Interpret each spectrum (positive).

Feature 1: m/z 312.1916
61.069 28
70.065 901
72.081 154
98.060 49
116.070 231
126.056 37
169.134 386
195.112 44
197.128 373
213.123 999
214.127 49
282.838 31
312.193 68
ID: [M+H]+ of Val-pro-pro (C15H25N3O4); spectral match. CC(C)C(N)C(=O)N1CCCC1C(=O)N1CCCC1C(=O)O. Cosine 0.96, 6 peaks. It comes off at 0.4 min.
Peak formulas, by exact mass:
  312.193 C15H26N3O4+ precursor
  213.123 C10H17N2O3+ (piece *N1CCCC1C(=O)N1CCCC1C(=O)O)
  197.128 C10H17N2O2+ (piece *C(=O)C1CCCN1C(=O)C(N)C(C)C)
  169.134 C9H17N2O+ (piece *C1CCCN1C(=O)C(N)C(C)C)
  116.070 C5H10NO2+ (piece *N1CCCC1C(=O)O)
  72.081 C4H10N+ valine immonium
  70.065 C4H8N+ pyrrolinium (proline/pyrrolidine immonium)

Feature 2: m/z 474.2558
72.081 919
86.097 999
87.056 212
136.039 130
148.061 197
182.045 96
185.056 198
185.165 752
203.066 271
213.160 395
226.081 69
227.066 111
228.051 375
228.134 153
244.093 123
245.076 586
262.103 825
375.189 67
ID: Likely formula C20H35N5O8 ([M+H]+, ion C20H36N5O8+). It comes off at 0.7 min.
Peak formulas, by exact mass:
  262.103 C9H16N3O6+
  245.076 C9H13N2O6+
  244.093 C9H14N3O5+
  228.134 C10H18N3O3+
  228.051 C9H10NO6+
  227.066 C9H11N2O5+
  213.160 C11H21N2O2+
  203.066 C7H11N2O5+
  185.165 C10H21N2O+
  185.056 C7H9N2O4+
  148.061 C5H10NO4+
  136.039 C7H6NO2+
  87.056 C3H7N2O+
  86.097 C5H12N+
  72.081 C4H10N+
Possible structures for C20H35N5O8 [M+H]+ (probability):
  0.13 CC(C)CC(NC(=O)C(N)C(C)C)C(=O)NC(CC(N)=O)C(=O)NC(CCC(=O)O)C(=O)O (in silico)
  0.87 none of these

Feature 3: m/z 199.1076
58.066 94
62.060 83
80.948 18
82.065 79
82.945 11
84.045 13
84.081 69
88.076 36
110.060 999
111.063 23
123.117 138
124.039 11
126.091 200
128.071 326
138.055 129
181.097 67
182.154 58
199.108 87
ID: Ion formula probably C9H15N2O3+. It comes off at 0.4 min.
Peak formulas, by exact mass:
  199.108 C9H15N2O3+ precursor
  181.097 C9H13N2O2+ (loss of H2O)
  138.055 C7H8NO2+ (loss of C2H7NO)
  128.071 C6H10NO2+ (loss of C3H5NO)
  126.091 C7H12NO+ (loss of C2H3NO2)
  110.060 C6H8NO+ (loss of C3H7NO2)
  84.081 C5H10N+
  82.065 C5H8N+
  62.060 C2H8NO+
  58.066 C3H8N+

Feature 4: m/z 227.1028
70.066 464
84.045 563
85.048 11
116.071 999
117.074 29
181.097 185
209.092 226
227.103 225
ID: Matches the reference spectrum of PyroGlu-Pro. Formula C10H14N2O4, ion [M+H]+, structure O=C1CCC(C(=O)N2CCCC2C(=O)O)N1. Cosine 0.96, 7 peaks. It comes off at 0.5 min.
Peak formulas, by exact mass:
  227.103 C10H15N2O4+ precursor
  209.092 C10H13N2O3+ (loss of H2O)
  181.097 C9H13N2O2+ (loss of CH2O2)
  116.071 C5H10NO2+
  84.045 C4H6NO+ (piece *C1CCC(=O)N1)
  70.066 C4H8N+ pyrrolinium (proline/pyrrolidine immonium)

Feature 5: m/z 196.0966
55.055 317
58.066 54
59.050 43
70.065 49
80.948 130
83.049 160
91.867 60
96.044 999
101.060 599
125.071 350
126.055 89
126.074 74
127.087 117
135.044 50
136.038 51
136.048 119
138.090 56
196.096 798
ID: The ion is C10H14NO3+. It comes off at 0.4 min.
Peak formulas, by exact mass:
  196.096 C10H14NO3+ precursor
  138.090 C8H12NO+ (loss of C2H2O2)
  135.044 C8H7O2+ (loss of C2H7NO)
  126.055 C6H8NO2+ (loss of C4H6O)
  101.060 C5H9O2+ (loss of C5H5NO)
  96.044 C5H6NO+
  83.049 C5H7O+
  70.065 C4H8N+
  59.050 C3H7O+
  58.066 C3H8N+
  55.055 C4H7+
Possible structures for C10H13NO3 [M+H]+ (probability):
  0.13 5-(4-oxo-1-pyridinyl)pentanoic acid, O=C(O)CCCCn1ccc(=O)cc1
  0.03 O=C([O-])CCCC[n+]1cccc(O)c1 (in silico)
  0.84 none of these

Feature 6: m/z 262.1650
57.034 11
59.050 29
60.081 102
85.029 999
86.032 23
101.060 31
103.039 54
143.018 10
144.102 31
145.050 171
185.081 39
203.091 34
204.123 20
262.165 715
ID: Lipid: CAR 5:0;O (C12H23NO5, [M+H]+). Only the carbons, unsaturation and extra oxygens of the chain are known. It comes off at 0.4 min.
Peak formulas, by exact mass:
  262.165 C12H24NO5+ precursor
  145.050 C6H9O4+
  103.039 C4H7O3+
  85.029 C4H5O2+
  60.081 C3H10N+

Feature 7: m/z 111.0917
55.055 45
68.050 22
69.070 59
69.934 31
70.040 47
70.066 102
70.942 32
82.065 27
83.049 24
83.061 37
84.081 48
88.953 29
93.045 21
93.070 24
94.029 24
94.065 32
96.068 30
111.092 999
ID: The ion is C6H11N2+. It comes off at 0.7 min.
Peak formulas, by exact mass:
  111.092 C6H11N2+ precursor
  94.065 C6H8N+ (loss of NH3)
  84.081 C5H10N+ (loss of HCN)
  83.061 C4H7N2+ (loss of C2H4)
  82.065 C5H8N+ (loss of CH3N)
  70.066 C4H8N+ (loss of C2H3N)
  69.070 C5H9+ (loss of CH2N2)
  68.050 C4H6N+ (loss of C2H5N)
  55.055 C4H7+ (loss of C2H4N2)

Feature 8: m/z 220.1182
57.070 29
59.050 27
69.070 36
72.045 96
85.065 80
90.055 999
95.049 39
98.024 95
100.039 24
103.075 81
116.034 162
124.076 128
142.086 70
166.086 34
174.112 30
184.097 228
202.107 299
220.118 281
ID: [M+H]+, C9H17NO5, C(O)C(C)(C)C(O)C(=O)NCCC(=O)O, pantothenic acid [level 2] Isomers are not excluded. It comes off at 0.6 min.
Peak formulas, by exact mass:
  220.118 C9H18NO5+ precursor
  202.107 C9H16NO4+ (loss of H2O)
  184.097 C9H14NO3+ (loss of 2 H2O)
  174.112 C8H16NO3+ (loss of CH2O2)
  166.086 C9H12NO2+ (loss of 3 H2O)
  142.086 C7H12NO2+ (loss of C2H6O3)
  124.076 C7H10NO+ (loss of C2H8O4)
  116.034 C4H6NO3+ (piece *C(=O)NCCC(=O)O)
  103.075 C5H11O2+ (piece *C(O)C(C)(C)CO)
  100.039 C4H6NO2+
  98.024 C4H4NO2+
  95.049 C6H7O+
  90.055 C3H8NO2+
  85.065 C5H9O+
  72.045 C3H6NO+
  69.070 C5H9+
  59.050 C3H7O+
  57.070 C4H9+

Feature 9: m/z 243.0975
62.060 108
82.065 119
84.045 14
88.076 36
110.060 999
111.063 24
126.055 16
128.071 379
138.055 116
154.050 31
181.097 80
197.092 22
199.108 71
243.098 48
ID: The ion is C10H15N2O5+. It comes off at 0.4 min.
Peak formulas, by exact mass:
  243.098 C10H15N2O5+ precursor
  199.108 C9H15N2O3+ (loss of CO2)
  181.097 C9H13N2O2+ (loss of CH2O3)
  138.055 C7H8NO2+
  128.071 C6H10NO2+
  110.060 C6H8NO+
  82.065 C5H8N+
  62.060 C2H8NO+

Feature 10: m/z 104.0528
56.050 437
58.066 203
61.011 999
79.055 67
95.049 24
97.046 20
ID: Likely formula C4H9NS ([M+H]+, ion C4H10NS+). It comes off at 1.0 min.
Peak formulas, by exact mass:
  61.011 C2H5S+ (loss of C2H5N)
  58.066 C3H8N+ (loss of CH2S)
  56.050 C3H6N+ (loss of CH4S)
Possible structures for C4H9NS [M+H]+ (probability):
  0.17 CSCCC=N (in silico)
  0.10 1-(methylsulfanylmethyl)aziridine, CSCN1CC1
  0.05 N-(methylsulfanylmethyl)ethenamine, C=CNCSC
  0.68 none of these

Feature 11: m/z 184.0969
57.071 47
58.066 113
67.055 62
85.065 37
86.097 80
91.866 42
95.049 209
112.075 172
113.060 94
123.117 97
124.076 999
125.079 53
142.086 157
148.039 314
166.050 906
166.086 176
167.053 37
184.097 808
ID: The ion is C9H14NO3+. It comes off at 0.5 min.
Peak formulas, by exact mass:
  184.097 C9H14NO3+ precursor
  166.086 C9H12NO2+ (loss of H2O)
  142.086 C7H12NO2+ (loss of C2H2O)
  124.076 C7H10NO+ (loss of C2H4O2)
  113.060 C6H9O2+ (loss of C3H5NO)
  112.075 C6H10NO+ (loss of C3H4O2)
  95.049 C6H7O+ (loss of C3H7NO2)
  86.097 C5H12N+ (loss of C4H2O3)
  67.055 C5H7+
  58.066 C3H8N+
  57.071 C4H9+
Possible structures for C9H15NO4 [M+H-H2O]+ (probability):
  0.12 CC(=CC(=O)NCCC(=O)O)CCO (in silico)
  0.88 none of these

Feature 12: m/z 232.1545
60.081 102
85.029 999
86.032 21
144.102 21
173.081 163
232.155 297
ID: Level 3: CAR 4:0 | C11H21NO4 | [M+H]+. It comes off at 0.6 min.
Peak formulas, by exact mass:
  232.155 C11H22NO4+ precursor
  173.081 C8H13O4+ (loss of C3H9N)
  85.029 C4H5O2+
  60.081 C3H10N+

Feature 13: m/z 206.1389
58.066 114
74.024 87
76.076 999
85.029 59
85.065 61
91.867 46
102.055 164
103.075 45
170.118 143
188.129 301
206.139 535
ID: Neutral formula C9H19NO4 ([M+H]+); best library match Dexpanthenol, SMILES O=C(NCCCO)C(O)C(C)(C)CO. A positional isomer or stereoisomer could give the same spectrum. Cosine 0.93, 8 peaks. It comes off at 0.6 min.
Peak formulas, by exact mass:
  206.139 C9H20NO4+ precursor
  188.129 C9H18NO3+ (loss of H2O)
  170.118 C9H16NO2+ (loss of 2 H2O)
  103.075 C5H11O2+ (piece *C(O)C(C)(C)CO)
  102.055 C4H8NO2+ (piece *C(=O)NCCCO)
  85.065 C5H9O+
  76.076 C3H10NO+
  74.024 C2H4NO2+
  58.066 C3H8N+

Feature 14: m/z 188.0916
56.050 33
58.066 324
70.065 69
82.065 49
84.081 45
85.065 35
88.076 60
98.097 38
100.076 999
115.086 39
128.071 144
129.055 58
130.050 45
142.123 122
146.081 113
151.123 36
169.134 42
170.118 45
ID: Likely formula C8H13NO4 ([M+H]+, ion C8H14NO4+). It comes off at 0.4 min.
Peak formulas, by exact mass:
  146.081 C6H12NO3+ (loss of C2H2O)
  130.050 C5H8NO3+ (loss of C3H6O)
  129.055 C6H9O3+ (loss of C2H5NO)
  128.071 C6H10NO2+ (loss of C2H4O2)
  100.076 C5H10NO+ (loss of C3H4O3)
  88.076 C4H10NO+
  84.081 C5H10N+
  82.065 C5H8N+
  70.065 C4H8N+
  58.066 C3H8N+

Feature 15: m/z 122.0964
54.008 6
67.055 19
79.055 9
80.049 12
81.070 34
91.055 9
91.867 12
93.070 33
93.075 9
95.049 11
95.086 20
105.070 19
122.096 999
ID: The ion is C8H12N+. It comes off at 0.6 min.
Peak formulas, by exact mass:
  122.096 C8H12N+ precursor
  105.070 C8H9+ (loss of NH3)
  95.086 C7H11+ (loss of HCN)
  93.070 C7H9+ (loss of CH3N)
  91.055 C7H7+ (loss of CH5N)
  81.070 C6H9+ (loss of C2H3N)
  80.049 C5H6N+ (loss of C3H6)
  79.055 C6H7+ (loss of C2H5N)
  67.055 C5H7+ (loss of C3H5N)

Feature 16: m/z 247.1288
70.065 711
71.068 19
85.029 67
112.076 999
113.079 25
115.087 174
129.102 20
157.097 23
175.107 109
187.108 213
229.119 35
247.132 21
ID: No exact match. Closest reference: 2,5-Bis(acetylamino)pentanoic acid, CC(=O)NCCCC(NC(C)=O)C(=O)O ([M+H]+ 217.1183), shifted by +30.0106 (+CH2O). That gives C10H18N2O5 ([M+H]+). Treat the relationship as a lead only. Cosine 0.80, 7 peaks. It comes off at 0.4 min.
Peak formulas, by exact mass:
  187.108 C8H15N2O3+ (loss of C2H4O2)
  175.107 C7H15N2O3+ (loss of C3H4O2)
  157.097 C7H13N2O2+ (loss of C3H6O3)
  129.102 C6H13N2O+
  115.087 C5H11N2O+
  112.076 C6H10NO+
  70.065 C4H8N+

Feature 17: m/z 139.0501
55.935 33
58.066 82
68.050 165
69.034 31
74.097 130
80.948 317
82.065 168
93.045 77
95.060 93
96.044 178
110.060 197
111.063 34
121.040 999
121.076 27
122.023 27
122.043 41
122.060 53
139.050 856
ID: Likely formula C6H6N2O2 ([M+H]+, ion C6H7N2O2+). It comes off at 0.4 min.
Peak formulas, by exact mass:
  139.050 C6H7N2O2+ precursor
  121.040 C6H5N2O+ (loss of H2O)
  96.044 C5H6NO+ (loss of HNCO)
  95.060 C5H7N2+ (loss of CO2)
  93.045 C5H5N2+ (loss of CH2O2)
  68.050 C4H6N+ (loss of C2HNO2)
Possible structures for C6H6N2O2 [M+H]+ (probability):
  0.41 Urocanic acid, O=C(O)C=Cc1cnc[nH]1
  0.10 2-(1H-pyrimidin-6-ylidene)acetic acid, O=C(O)C=C1C=CN=CN1
  0.05 N=C1N=CC=CC1C(=O)O (in silico)
  0.44 none of these

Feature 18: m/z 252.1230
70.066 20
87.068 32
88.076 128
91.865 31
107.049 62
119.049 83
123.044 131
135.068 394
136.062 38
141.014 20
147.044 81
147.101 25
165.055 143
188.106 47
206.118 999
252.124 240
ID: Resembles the [M+H]+ spectrum of a known compound (CC(CO)NC(Cc1ccc(O)cc1)C(=O)O, m/z 240.1230); the precursor differs by +C. Ion C13H18NO4+, neutral C13H17NO4. The formula is firmer than the structure. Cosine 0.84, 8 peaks. It comes off at 0.4 min.
Peak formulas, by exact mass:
  252.124 C13H18NO4+ precursor
  206.118 C12H16NO2+ (loss of CH2O2)
  188.106 C12H14NO+ (loss of CH2O2 + H2O)
  165.055 C9H9O3+ (loss of C4H9NO)
  147.044 C9H7O2+
  135.068 C8H9NO+•
  123.044 C7H7O2+
  119.049 C8H7O+
  88.076 C4H10NO+

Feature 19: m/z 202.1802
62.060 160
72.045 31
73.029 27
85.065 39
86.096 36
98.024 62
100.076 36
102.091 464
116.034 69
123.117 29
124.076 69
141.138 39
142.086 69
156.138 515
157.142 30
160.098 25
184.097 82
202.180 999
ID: Likely formula C11H23NO2 ([M+H]+, ion C11H24NO2+). It comes off at 0.6 min.
Peak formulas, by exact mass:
  202.180 C11H24NO2+ precursor
  156.138 C9H18NO+ (loss of C2H6O)
  123.117 C9H15+ (loss of C2H9NO2)
  102.091 C5H12NO+
  100.076 C5H10NO+
  86.096 C5H12N+
  85.065 C5H9O+
  73.029 C3H5O2+
  72.045 C3H6NO+
  62.060 C2H8NO+
Possible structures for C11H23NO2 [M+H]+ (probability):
  0.12 4-Hydroxy-1-(2-hydroxyethyl)-2,2,6,6-tetramethylpiperidine, CC1(C)CC(O)CC(C)(C)N1CCO
  0.88 none of these

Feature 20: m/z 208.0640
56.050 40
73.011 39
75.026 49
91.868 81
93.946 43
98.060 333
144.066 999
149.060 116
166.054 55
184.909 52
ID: Likely formula C7H13NO4S ([M+H]+, ion C7H14NO4S+). It comes off at 1.0 min.
Peak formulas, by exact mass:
  166.054 C5H12NO3S+ (loss of C2H2O)
  144.066 C6H10NO3+ (loss of CH4OS)
  98.060 C5H8NO+
  75.026 C3H7S+
  56.050 C3H6N+
Possible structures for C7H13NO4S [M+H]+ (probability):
  0.37 N-Acetylmethionine sulfoxide, CC(=O)NC(CCS(C)=O)C(=O)O
  0.63 none of these

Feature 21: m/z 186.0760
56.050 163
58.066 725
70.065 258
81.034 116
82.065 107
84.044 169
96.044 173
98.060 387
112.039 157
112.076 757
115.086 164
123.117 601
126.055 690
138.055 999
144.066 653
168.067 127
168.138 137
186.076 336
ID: The ion is C8H12NO4+. It comes off at 0.5 min.
Peak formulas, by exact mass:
  186.076 C8H12NO4+ precursor
  144.066 C6H10NO3+ (loss of C2H2O)
  138.055 C7H8NO2+ (loss of CH4O2)
  126.055 C6H8NO2+ (loss of C2H4O2)
  112.076 C6H10NO+ (loss of C2H2O3)
  112.039 C5H6NO2+ (loss of C3H6O2)
  98.060 C5H8NO+ (loss of C3H4O3)
  96.044 C5H6NO+ (loss of C3H6O3)
  84.044 C4H6NO+
  82.065 C5H8N+
  81.034 C5H5O+
  70.065 C4H8N+
  58.066 C3H8N+
  56.050 C3H6N+

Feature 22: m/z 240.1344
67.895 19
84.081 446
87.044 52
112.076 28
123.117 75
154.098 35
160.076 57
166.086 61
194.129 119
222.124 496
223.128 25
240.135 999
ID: The ion is C11H18N3O3+. It comes off at 0.5 min.
Peak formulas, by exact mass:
  240.135 C11H18N3O3+ precursor
  222.124 C11H16N3O2+ (loss of H2O)
  194.129 C10H16N3O+ (loss of CH2O2)
  166.086 C9H12NO2+ (loss of C2H6N2O)
  160.076 C10H10NO+ (loss of CH8N2O2)
  154.098 C7H12N3O+ (loss of C4H6O2)
  123.117 C9H15+
  112.076 C6H10NO+
  87.044 C4H7O2+
  84.081 C5H10N+

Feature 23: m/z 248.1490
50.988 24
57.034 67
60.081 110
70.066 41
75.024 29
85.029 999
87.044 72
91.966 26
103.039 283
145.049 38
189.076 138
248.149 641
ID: CAR 4:0;O, C11H21NO5, [M+H]+; acylcarnitine by its class-specific fragments. Only the carbons, unsaturation and extra oxygens of the chain are known. It comes off at 0.4 min.
Peak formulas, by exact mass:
  248.149 C11H22NO5+ precursor
  189.076 C8H13O5+ (loss of C3H9N)
  103.039 C4H7O3+
  87.044 C4H7O2+
  85.029 C4H5O2+
  70.066 C4H8N+
  60.081 C3H10N+
  57.034 C3H5O+

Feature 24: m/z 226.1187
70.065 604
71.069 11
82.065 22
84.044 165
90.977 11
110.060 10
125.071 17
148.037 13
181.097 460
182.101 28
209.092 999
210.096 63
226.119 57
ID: Likely formula C10H15N3O3 ([M+H]+, ion C10H16N3O3+). It comes off at 0.5 min.
Peak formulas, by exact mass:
  226.119 C10H16N3O3+ precursor
  209.092 C10H13N2O3+ (loss of NH3)
  181.097 C9H13N2O2+ (loss of CH3NO)
  84.044 C4H6NO+
  70.065 C4H8N+
Possible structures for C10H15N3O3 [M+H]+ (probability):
  0.20 NC(=O)CCC1NC(=O)C2CCCN2C1=O (in silico)
  0.04 NC(=O)C1CCC(=O)N2CCCC2C(=O)N1
  0.03 NC(=O)C1CCCN1C(=O)C1CCC(=O)N1
  0.73 none of these

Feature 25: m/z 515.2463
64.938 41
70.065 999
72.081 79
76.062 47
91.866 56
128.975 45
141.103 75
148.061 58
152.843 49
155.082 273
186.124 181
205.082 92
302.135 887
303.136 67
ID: Likely formula C21H34N6O9 ([M+H]+, ion C21H35N6O9+). It comes off at 0.6 min.
Peak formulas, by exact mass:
  302.135 C12H20N3O6+
  205.082 C7H13N2O5+
  186.124 C8H16N3O2+
  155.082 C7H11N2O2+
  148.061 C5H10NO4+
  141.103 C7H13N2O+
  72.081 C4H10N+
  70.065 C4H8N+
Possible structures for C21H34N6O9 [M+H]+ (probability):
  0.21 CC(C)C(NC(=O)C(N)CC(N)=O)C(=O)N1CCCC1C(=O)NCC(=O)NC(CCC(=O)O)C(=O)O (in silico)
  0.79 none of these

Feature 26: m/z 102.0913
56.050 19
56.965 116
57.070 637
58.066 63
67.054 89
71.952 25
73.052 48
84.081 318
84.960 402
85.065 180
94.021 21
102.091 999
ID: The ion is C5H12NO+. It comes off at 0.7 min.
Peak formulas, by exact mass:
  102.091 C5H12NO+ precursor
  85.065 C5H9O+ (loss of NH3)
  84.081 C5H10N+ (loss of H2O)
  67.054 C5H7+ (loss of H2O + NH3)
  58.066 C3H8N+ (loss of C2H4O)
  57.070 C4H9+ (loss of CH3NO)

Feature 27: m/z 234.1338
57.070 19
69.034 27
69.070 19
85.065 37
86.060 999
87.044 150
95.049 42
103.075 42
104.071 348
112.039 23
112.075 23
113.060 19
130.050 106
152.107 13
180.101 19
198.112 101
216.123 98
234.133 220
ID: Putatively Hopantenic acid (C10H19NO5, [M+H]+): OC(=O)CCCNC(=O)C(O)C(C)(C)CO Regioisomers cannot be ruled out by MS2. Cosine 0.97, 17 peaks. It comes off at 0.9 min.
Peak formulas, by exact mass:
  234.133 C10H20NO5+ precursor
  216.123 C10H18NO4+ (loss of H2O)
  198.112 C10H16NO3+ (loss of 2 H2O)
  180.101 C10H14NO2+ (loss of 3 H2O)
  152.107 C9H14NO+ (loss of CH6O4)
  130.050 C5H8NO3+ (piece *C(=O)NCCCC(=O)O)
  113.060 C6H9O2+
  112.075 C6H10NO+
  112.039 C5H6NO2+
  104.071 C4H10NO2+ (piece *NCCCC(=O)O)
  103.075 C5H11O2+ (piece *C(O)C(C)(C)CO)
  95.049 C6H7O+
  87.044 C4H7O2+ (piece *CCCC(=O)O)
  86.060 C4H8NO+
  85.065 C5H9O+
  69.070 C5H9+
  69.034 C4H5O+
  57.070 C4H9+

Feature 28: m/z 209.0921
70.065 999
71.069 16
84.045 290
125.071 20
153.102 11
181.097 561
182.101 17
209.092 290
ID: The ion is C10H13N2O3+. Likely class: Carboxylic acids and derivatives. It comes off at 0.5 min.
Peak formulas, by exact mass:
  209.092 C10H13N2O3+ precursor
  181.097 C9H13N2O2+ (loss of CO)
  84.045 C4H6NO+
  70.065 C4H8N+

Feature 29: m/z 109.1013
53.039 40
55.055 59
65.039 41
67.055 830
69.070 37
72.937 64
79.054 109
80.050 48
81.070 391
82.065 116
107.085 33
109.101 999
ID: The ion is C8H13+. May be an in-source fragment. It comes off at 0.7 min.
Peak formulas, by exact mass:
  109.101 C8H13+ precursor
  81.070 C6H9+ (loss of C2H4)
  79.054 C6H7+ (loss of C2H6)
  69.070 C5H9+ (loss of C3H4)
  67.055 C5H7+ (loss of C3H6)
  65.039 C5H5+ (loss of C3H8)
  55.055 C4H7+ (loss of C4H6)
  53.039 C4H5+ (loss of C4H8)

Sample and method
Source: Pseudomonas psychrophila
Mass spectrometer: Q Exactive
Preparation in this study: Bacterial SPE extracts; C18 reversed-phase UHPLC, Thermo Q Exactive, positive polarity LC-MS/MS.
Treatment: 3 mM iron added
Dose: 3 mM
Method: C18 RP, positive, Q Exactive
Data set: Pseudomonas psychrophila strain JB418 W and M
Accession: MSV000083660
